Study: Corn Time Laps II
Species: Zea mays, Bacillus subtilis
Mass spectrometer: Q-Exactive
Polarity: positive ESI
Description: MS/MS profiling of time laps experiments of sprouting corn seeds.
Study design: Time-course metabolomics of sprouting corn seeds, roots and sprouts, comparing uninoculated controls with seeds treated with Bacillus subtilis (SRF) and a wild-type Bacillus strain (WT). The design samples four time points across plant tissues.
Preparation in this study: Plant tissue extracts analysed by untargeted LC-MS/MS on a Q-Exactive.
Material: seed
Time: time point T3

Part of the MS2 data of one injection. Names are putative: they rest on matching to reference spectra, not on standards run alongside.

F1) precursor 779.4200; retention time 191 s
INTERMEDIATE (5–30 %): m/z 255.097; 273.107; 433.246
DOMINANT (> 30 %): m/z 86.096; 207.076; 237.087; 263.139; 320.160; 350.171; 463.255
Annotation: Unassigned.

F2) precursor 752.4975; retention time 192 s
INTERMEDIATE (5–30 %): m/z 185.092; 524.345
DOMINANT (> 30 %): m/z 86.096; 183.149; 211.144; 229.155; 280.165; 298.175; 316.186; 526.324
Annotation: Unassigned.

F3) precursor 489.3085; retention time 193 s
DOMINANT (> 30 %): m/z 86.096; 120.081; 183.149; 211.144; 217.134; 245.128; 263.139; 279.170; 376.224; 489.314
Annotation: C26H41N4O5+; most likely C26H40N4O5 as [M+H]+. No structure assigned. Likely class: Polypeptides. Estimated probability 0.98.
Peak assignments: 86.096 C5H12N+; 120.081 C8H10N+; 183.149 C10H19N2O+; 211.144 C11H19N2O2+; 217.134 C13H17N2O+; 245.128 C14H17N2O2+; 263.139 C14H19N2O3+; 279.170 C15H23N2O3+; 376.224 C20H30N3O4+

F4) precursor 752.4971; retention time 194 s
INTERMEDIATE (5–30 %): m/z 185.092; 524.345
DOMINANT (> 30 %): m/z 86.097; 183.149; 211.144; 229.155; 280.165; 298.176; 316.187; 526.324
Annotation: No annotation.

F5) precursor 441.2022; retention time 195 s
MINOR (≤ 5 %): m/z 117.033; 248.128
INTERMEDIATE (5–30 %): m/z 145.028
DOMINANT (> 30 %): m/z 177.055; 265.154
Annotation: Putatively Diferuloyl putrescine (C24H28N2O6, [M+H]+): C(=O)(C=Cc1ccc(O)c(OC)c1)NCCCCNC(=O)C=Cc1ccc(O)c(OC)c1.
Peak assignments: 117.033 C8H5O+; 145.028 C9H5O2+; 177.055 C10H9O3+ feruloyl acylium; 248.128 C14H18NO3+ from *CCCCNC(=O)C=Cc1ccc(O)c(OC)c1; 265.154 C14H21N2O3+ from *NCCCCNC(=O)C=Cc1ccc(O)c(OC)c1

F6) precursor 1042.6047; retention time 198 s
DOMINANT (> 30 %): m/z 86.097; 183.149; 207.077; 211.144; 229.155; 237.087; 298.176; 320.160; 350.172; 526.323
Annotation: Unassigned.

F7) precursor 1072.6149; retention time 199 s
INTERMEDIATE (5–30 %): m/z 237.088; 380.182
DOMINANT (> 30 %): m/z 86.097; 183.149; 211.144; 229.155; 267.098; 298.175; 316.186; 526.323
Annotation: No annotation.

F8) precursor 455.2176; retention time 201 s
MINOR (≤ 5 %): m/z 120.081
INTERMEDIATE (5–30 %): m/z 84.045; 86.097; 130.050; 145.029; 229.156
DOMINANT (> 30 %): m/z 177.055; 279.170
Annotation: C25H31N2O6+; most likely C25H30N2O6 as [M+H]+. No structure assigned. Likely class: Cinnamic acids and derivatives. Estimated probability 0.97.
Ranked candidates for C25H30N2O6 [M+H]+: COc1cc(C=CC(=O)NCCCCCNC(=O)C=Cc2ccc(O)c(OC)c2)ccc1O (in silico) (0.21); none of these (0.79)
Peak assignments: 84.045 C4H6NO+; 86.097 C5H12N+; 120.081 C8H10N+; 130.050 C5H8NO3+; 145.029 C9H5O2+; 177.055 C10H9O3+; 229.156 C11H21N2O3+; 279.170 C15H23N2O3+

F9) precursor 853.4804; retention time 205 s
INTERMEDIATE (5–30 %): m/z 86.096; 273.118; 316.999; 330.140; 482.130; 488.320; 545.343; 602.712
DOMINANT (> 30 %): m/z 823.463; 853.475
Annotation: No annotation.

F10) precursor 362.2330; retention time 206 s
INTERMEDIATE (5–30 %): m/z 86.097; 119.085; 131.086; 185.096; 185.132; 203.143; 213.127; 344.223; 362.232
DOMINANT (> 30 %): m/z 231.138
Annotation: C21H32NO4+; most likely C21H31NO4 as [M+H]+. No structure assigned. Estimated probability 0.78.
Peak assignments: 86.097 C5H12N+; 119.085 C9H11+; 131.086 C10H11+; 185.096 C13H13O+; 185.132 C14H17+; 203.143 C14H19O+; 213.127 C15H17O+; 231.138 C15H19O2+; 344.223 C21H30NO3+ (loss of H2O); 362.232 C21H32NO4+ precursor

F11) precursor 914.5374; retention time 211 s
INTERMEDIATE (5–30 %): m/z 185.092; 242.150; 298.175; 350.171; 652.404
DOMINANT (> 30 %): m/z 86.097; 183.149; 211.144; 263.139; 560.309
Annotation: No annotation.

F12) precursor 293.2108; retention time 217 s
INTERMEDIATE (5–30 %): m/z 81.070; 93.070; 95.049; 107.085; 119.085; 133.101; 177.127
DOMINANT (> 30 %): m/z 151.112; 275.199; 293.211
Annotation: Composition C18H29O3+; not identified further. Estimated probability 1.00.
Peak assignments: 81.070 C6H9+; 93.070 C7H9+; 95.049 C6H7O+; 107.085 C8H11+; 119.085 C9H11+; 133.101 C10H13+; 151.112 C10H15O+; 177.127 C12H17O+; 275.199 C18H27O2+ (loss of H2O); 293.211 C18H29O3+ precursor

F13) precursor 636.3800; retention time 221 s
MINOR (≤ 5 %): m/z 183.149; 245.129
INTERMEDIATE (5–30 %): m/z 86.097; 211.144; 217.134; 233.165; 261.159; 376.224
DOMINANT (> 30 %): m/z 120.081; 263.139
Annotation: C35H50N5O6+; most likely C35H49N5O6 as [M+H]+. No structure assigned. Estimated probability 0.98.
Peak assignments: 86.097 C5H12N+; 120.081 C8H10N+; 211.144 C11H19N2O2+; 217.134 C13H17N2O+; 233.165 C14H21N2O+; 245.129 C14H17N2O2+; 261.159 C15H21N2O2+; 263.139 C14H19N2O3+; 376.224 C20H30N3O4+

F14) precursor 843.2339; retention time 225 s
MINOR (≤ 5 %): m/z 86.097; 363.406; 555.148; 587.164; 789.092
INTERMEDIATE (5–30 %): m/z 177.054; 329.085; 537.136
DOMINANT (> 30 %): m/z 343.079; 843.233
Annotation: [M+Na]+ of C38H44O20: Smiglaside C (Not validated), COc1cc(C=CC(=O)OCC2OC(CO)(OC3OC(COC(C)=O)C(OC(C)=O)C(O)C3OC(C)=O)C(OC(=O)C=Cc3ccc(O)c(OC)c3)C2O)ccc1O, or an isomer much like it. Estimated probability 0.92.
Ranked candidates for C38H44O20 [M+Na]+: Smiglaside C (Not validated), COc1cc(C=CC(=O)OCC2OC(CO)(OC3OC(COC(C)=O)C(OC(C)=O)C(O)C3OC(C)=O)C(OC(=O)C=Cc3ccc(O)c(OC)c3)C2O)ccc1O (0.41); COc1cc(C=CC(=O)OCC2OC(COC(C)=O)(OC3OC(COC(C)=O)C(O)C(O)C3OC(C)=O)C(OC(=O)C=Cc3ccc(O)c(OC)c3)C2O)ccc1O (0.04); none of these (0.55)
Peak assignments: 177.054 C10H9O3+; 587.164 C25H31O16+; 843.233 C38H44NaO20+ precursor

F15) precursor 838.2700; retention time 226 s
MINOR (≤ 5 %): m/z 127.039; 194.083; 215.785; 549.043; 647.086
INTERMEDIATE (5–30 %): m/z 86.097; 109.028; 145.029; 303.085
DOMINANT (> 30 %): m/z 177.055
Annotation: [M+NH4]+ of C38H44O20: Smiglaside C (Not validated), COc1cc(C=CC(=O)OCC2OC(CO)(OC3OC(COC(C)=O)C(OC(C)=O)C(O)C3OC(C)=O)C(OC(=O)C=Cc3ccc(O)c(OC)c3)C2O)ccc1O, or an isomer much like it. Likely class: Carboxylic acids and derivatives. Estimated probability 0.97.
Ranked candidates for C38H44O20 [M+NH4]+: Smiglaside C (Not validated), COc1cc(C=CC(=O)OCC2OC(CO)(OC3OC(COC(C)=O)C(OC(C)=O)C(O)C3OC(C)=O)C(OC(=O)C=Cc3ccc(O)c(OC)c3)C2O)ccc1O (0.35); COc1cc(C=CC(=O)OCC2OC(COC(C)=O)(OC3OC(COC(C)=O)C(O)C(O)C3O)C(OC(=O)C=Cc3ccc(O)c(OC)c3)C2OC(C)=O)ccc1O (0.03); none of these (0.62)
Peak assignments: 109.028 C6H5O2+; 127.039 C6H7O3+; 145.029 C9H5O2+; 177.055 C10H9O3+; 303.085 C16H15O6+

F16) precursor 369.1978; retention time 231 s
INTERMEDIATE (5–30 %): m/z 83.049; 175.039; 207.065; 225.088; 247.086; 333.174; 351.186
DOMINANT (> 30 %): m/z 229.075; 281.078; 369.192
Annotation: Unassigned.

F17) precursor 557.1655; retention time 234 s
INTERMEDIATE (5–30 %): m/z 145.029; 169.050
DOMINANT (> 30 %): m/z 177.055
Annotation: Composition C28H29O12+; not identified further. Likely class: Cinnamic acids and derivatives. Estimated probability 0.91.
Peak assignments: 145.029 C9H5O2+; 169.050 C8H9O4+; 177.055 C10H9O3+

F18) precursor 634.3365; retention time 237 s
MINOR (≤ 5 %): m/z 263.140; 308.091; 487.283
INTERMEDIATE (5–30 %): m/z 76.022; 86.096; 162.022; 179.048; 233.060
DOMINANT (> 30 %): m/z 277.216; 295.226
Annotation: C29H52N3O10S+; most likely C29H51N3O10S as [M+H]+. No structure assigned. Likely class: Carboxylic acids and derivatives. Estimated probability 0.95.
Ranked candidates for C29H51N3O10S [M+H]+: CCCCCC(O)C(CC(=O)CCCCCCCCC(=O)OC)SCC(NC(=O)CCC(N)C(=O)O)C(=O)NCC(=O)O (in silico) (0.12); CCCCCC(=O)CC(SCC(NC(=O)CCC(N)C(=O)O)C(=O)NCC(=O)O)C(O)CCCCCCCCC(=O)OC (in silico) (0.04); none of these (0.84)
Peak assignments: 76.022 C2H6NS+; 86.096 C5H12N+; 162.022 C5H8NO3S+; 277.216 C18H29O2+; 295.226 C18H31O3+

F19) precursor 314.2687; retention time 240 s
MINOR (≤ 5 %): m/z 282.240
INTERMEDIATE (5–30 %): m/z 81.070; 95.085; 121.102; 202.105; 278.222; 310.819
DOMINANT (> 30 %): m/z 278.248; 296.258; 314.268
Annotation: Composition C18H36NO3+; not identified further. Estimated probability 0.99.
Peak assignments: 81.070 C6H9+; 95.085 C7H11+; 121.102 C9H13+; 278.248 C18H32NO+ (loss of 2 H2O); 296.258 C18H34NO2+ (loss of H2O); 314.268 C18H36NO3+ precursor

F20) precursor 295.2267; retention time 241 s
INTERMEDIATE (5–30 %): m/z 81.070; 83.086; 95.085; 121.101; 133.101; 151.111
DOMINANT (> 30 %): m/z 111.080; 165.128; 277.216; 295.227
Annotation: Composition C18H31O3+; not identified further. Estimated probability 1.00.
Peak assignments: 81.070 C6H9+; 83.086 C6H11+; 95.085 C7H11+; 111.080 C7H11O+; 121.101 C9H13+; 133.101 C10H13+; 151.111 C10H15O+; 165.128 C11H17O+; 277.216 C18H29O2+ (loss of H2O); 295.227 C18H31O3+ precursor

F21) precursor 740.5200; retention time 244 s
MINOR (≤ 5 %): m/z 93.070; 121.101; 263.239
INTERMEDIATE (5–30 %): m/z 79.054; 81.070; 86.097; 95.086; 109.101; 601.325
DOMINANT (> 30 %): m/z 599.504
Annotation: Level 3: PE 36:4 | C41H74NO8P | [M+H]+.
Peak assignments: 79.054 C6H7+; 81.070 C6H9+; 93.070 C7H9+; 95.086 C7H11+; 109.101 C8H13+; 121.101 C9H13+; 599.504 C39H67O4+

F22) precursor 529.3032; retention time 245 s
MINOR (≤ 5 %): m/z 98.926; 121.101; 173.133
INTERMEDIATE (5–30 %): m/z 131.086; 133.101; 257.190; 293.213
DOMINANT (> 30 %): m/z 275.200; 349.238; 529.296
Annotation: C27H45O10+; most likely C27H44O10 as [M+H]+. No structure assigned. Likely class: Fatty Acyls. Estimated probability 0.95.
Ranked candidates for C27H44O10 [M+H]+: CCC=CCC1C(=O)C=CC1CCCCCCCC(=O)OCC(O)COC1OC(CO)C(O)C(O)C1O (0.13); none of these (0.87)
Peak assignments: 121.101 C9H13+; 131.086 C10H11+; 133.101 C10H13+; 173.133 C13H17+; 257.190 C18H25O+; 275.200 C18H27O2+; 349.238 C21H33O4+; 529.296 C27H45O10+ precursor

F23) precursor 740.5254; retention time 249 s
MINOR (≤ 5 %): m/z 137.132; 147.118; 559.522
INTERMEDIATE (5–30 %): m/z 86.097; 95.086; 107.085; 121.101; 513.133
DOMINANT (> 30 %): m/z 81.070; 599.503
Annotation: phosphatidylethanolamine; PE 36:4; C41H74NO8P; [M+H]+.
Peak assignments: 81.070 C6H9+; 95.086 C7H11+; 107.085 C8H11+; 121.101 C9H13+; 137.132 C10H17+; 147.118 C11H15+; 599.503 C39H67O4+

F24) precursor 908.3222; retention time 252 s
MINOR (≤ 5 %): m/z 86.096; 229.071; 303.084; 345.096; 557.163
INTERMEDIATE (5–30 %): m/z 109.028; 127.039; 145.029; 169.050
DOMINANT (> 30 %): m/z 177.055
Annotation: C42H54NO21+; most likely C42H50O21 as [M+NH4]+. No structure assigned. Likely class: Carboxylic acids and derivatives. Estimated probability 0.91.
Peak assignments: 109.028 C6H5O2+; 127.039 C6H7O3+; 145.029 C9H5O2+; 169.050 C8H9O4+; 177.055 C10H9O3+; 229.071 C10H13O6+

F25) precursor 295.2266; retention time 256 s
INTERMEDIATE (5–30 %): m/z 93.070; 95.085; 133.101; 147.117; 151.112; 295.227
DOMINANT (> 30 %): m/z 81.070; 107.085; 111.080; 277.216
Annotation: Composition C18H31O3+; not identified further. Estimated probability 1.00.
Peak assignments: 81.070 C6H9+; 93.070 C7H9+; 95.085 C7H11+; 107.085 C8H11+; 111.080 C7H11O+; 133.101 C10H13+; 147.117 C11H15+; 151.112 C10H15O+; 277.216 C18H29O2+ (loss of H2O); 295.227 C18H31O3+ precursor

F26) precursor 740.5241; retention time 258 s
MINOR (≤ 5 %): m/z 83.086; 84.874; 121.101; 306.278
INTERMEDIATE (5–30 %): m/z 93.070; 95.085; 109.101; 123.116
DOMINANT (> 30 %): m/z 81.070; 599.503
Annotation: PE 36:4, C41H74NO8P, [M+H]+; phosphatidylethanolamine by its class-specific fragments.
Peak assignments: 81.070 C6H9+; 83.086 C6H11+; 93.070 C7H9+; 95.085 C7H11+; 109.101 C8H13+; 121.101 C9H13+; 123.116 C9H15+; 306.278 C20H36NO+; 599.503 C39H67O4+

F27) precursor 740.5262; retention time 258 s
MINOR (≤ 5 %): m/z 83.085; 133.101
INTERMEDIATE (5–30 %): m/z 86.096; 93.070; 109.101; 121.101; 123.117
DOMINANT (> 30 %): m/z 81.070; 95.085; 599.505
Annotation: Composition C41H75NO8P+; not identified further. Likely class: Glycerophospholipids. Estimated probability 1.00.
Peak assignments: 81.070 C6H9+; 83.085 C6H11+; 86.096 C5H12N+; 93.070 C7H9+; 95.085 C7H11+; 109.101 C8H13+; 121.101 C9H13+; 123.117 C9H15+; 133.101 C10H13+; 599.505 C39H67O4+

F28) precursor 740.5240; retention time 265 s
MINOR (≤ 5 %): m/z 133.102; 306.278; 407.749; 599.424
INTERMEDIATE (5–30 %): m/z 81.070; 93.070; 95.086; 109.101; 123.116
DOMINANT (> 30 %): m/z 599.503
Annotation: PE 36:4, C41H74NO8P, [M+H]+; phosphatidylethanolamine by its class-specific fragments.
Peak assignments: 81.070 C6H9+; 93.070 C7H9+; 95.086 C7H11+; 109.101 C8H13+; 123.116 C9H15+; 306.278 C20H36NO+; 599.503 C39H67O4+

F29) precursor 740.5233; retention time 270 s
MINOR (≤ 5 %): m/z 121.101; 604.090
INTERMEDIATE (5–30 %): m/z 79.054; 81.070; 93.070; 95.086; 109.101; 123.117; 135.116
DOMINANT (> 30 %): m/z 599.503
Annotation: Fragments are those of a phosphatidylethanolamine. Mass fits PE 36:4, C41H74NO8P, as [M+H]+. Only the total of carbons and double bonds is known.
Peak assignments: 79.054 C6H7+; 81.070 C6H9+; 93.070 C7H9+; 95.086 C7H11+; 109.101 C8H13+; 121.101 C9H13+; 123.117 C9H15+; 135.116 C10H15+; 599.503 C39H67O4+

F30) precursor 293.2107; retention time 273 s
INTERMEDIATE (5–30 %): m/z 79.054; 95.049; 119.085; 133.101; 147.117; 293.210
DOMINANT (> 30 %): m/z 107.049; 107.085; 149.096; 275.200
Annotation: Composition C18H29O3+; not identified further. Estimated probability 1.00.
Peak assignments: 79.054 C6H7+; 95.049 C6H7O+; 107.049 C7H7O+; 107.085 C8H11+; 119.085 C9H11+; 133.101 C10H13+; 147.117 C11H15+; 149.096 C10H13O+; 275.200 C18H27O2+ (loss of H2O); 293.210 C18H29O3+ precursor
